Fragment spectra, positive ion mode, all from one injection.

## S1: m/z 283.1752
55.0551:12[C4H7+] 57.0708:13[C4H9+] 67.0551:8[C5H7+] 69.0708:15[C5H9+] 71.0864:11[C5H11+] 79.0550:6[C6H7+] 81.0707:11[C6H9+] 83.0862:12[C6H11+] 85.1020:7[C6H13+] 89.0604:100[C4H9O2+ from *CCOCCO] 93.0706:7[C7H9+] 95.0861:11[C7H11+] 97.0653:4[C6H9O+] 97.1020:8[C7H13+] 107.0862:5[C8H11+] 109.1016:7[C8H13+] 121.1017:6[C9H13+] 133.0863:43[C6H13O3+ from *CCOCCOCCO] 135.1174:5[C10H15+] 149.1328:4[C11H17+] 177.1122:11 247.2423:6 265.2528:5 283.1773:10[C12H27O7+ precursor]
Interpretation: Best structure, with high confidence: Hexaethylene glycol, OCCOCCOCCOCCOCCOCCO (C12H26O7, [M+H]+). Class: Organooxygen compounds. RT 2.2 min.
Ranked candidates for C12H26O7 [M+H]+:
Hexaethylene glycol, OCCOCCOCCOCCOCCOCCO, p=0.92
not listed, p=0.08

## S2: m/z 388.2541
89.0604:100[C4H9O2+ from *CCOCCO] 133.0864:59[C6H13O3+ from *CCOCCOCCO] 177.1126:21[C8H17O4+ from *CCOCCOCCOCCO] 327.2017:4 371.2281:46
Interpretation: Best structure, with high confidence: Octaethylene glycol, OCCOCCOCCOCCOCCOCCOCCOCCO (C16H34O9, [M+NH4]+). Class: Organooxygen compounds. RT 2.2 min.
Ranked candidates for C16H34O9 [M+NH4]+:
Octaethylene glycol, OCCOCCOCCOCCOCCOCCOCCOCCO, p=0.91
not listed, p=0.09

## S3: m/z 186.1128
55.0551:5[C4H7+] 57.0344:16[C3H5O+] 57.0709:6[C4H9+] 67.0551:4[C5H7+] 69.0343:10[C4H5O+] 72.0816:31[C4H10N+] 73.0850:8 81.0709:4[C6H9+] 84.0452:7[C4H6NO+] 84.0815:21[C5H10N+] 84.9605:20 85.0292:5[C4H5O2+] 85.0657:5[C5H9O+] 95.0862:5[C7H11+ (loss of C2H5NO3)] 102.0920:100[C5H12NO+ (loss of C4H4O2)] 114.0558:5[C5H8NO2+ (loss of C4H8O)] 123.0810:6[C8H11O+ (loss of CH5NO2)] 126.0555:12[C6H8NO2+ (loss of C3H8O)] 135.0080:4 140.1075:10[C8H14NO+ (loss of CH2O2)] 141.0916:5[C8H13O2+ (loss of CH3NO)] 143.1070:18[C8H15O2+ (loss of HNCO)] 157.9929:4 158.1176:11[C8H16NO2+ (loss of CO)] 163.0024:6 186.1133:23[C9H16NO3+ precursor]
Interpretation: Ion formula probably C9H16NO3+. RT 2.3 min.

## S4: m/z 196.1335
60.0453:7[C2H6NO+] 67.0550:4[C5H7+] 109.0653:57[C7H9O+ (loss of C4H9NO)] 109.1017:21[C8H13+ (loss of C3H5NO2)] 119.0860:4[C9H11+ (loss of C2H7NO2)] 136.1124:12[C9H14N+ (loss of C2H4O2)] 137.0964:56[C9H13O+ (loss of C2H5NO)] 154.1229:100[C9H16NO+ (loss of C2H2O)] 196.1337:11[C11H18NO2+ precursor]
Interpretation: The ion is C11H18NO2+. RT 2.4 min.

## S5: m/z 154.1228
67.0551:30[C5H7+ (loss of C4H9NO)] 69.0707:18[C5H9+ (loss of C4H7NO)] 81.0706:14[C6H9+ (loss of C3H7NO)] 91.0549:9[C7H7+ (loss of C2H9NO)] 93.0705:7[C7H9+ (loss of C2H7NO)] 95.0498:12[C6H7O+ (loss of C3H9N)] 95.0862:14[C7H11+ (loss of C2H5NO)] 107.0861:7[C8H11+ (loss of CH5NO)] 108.0813:6[C7H10N+ (loss of C2H6O)] 109.0654:99[C7H9O+ (loss of C2H7N)] 109.1017:94[C8H13+ (loss of CH3NO)] 119.0860:19[C9H11+ (loss of H2O + NH3)] 136.1125:43[C9H14N+ (loss of H2O)] 137.0965:90[C9H13O+ (loss of NH3)] 154.1230:100[C9H16NO+ precursor]
Interpretation: The ion is C9H16NO+. RT 2.4 min.

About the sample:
Organism: Mus musculus
Instrument: Q Exactive Plus
Study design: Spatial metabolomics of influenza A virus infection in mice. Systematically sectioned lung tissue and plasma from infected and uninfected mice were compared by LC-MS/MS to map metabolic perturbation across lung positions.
Treatment: uninfected control
Extract: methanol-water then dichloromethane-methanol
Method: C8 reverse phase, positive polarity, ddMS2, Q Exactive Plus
Latitude and longitude as deposited: 35.19 N, 97.44 W
Health: healthy
Material: plasma
Data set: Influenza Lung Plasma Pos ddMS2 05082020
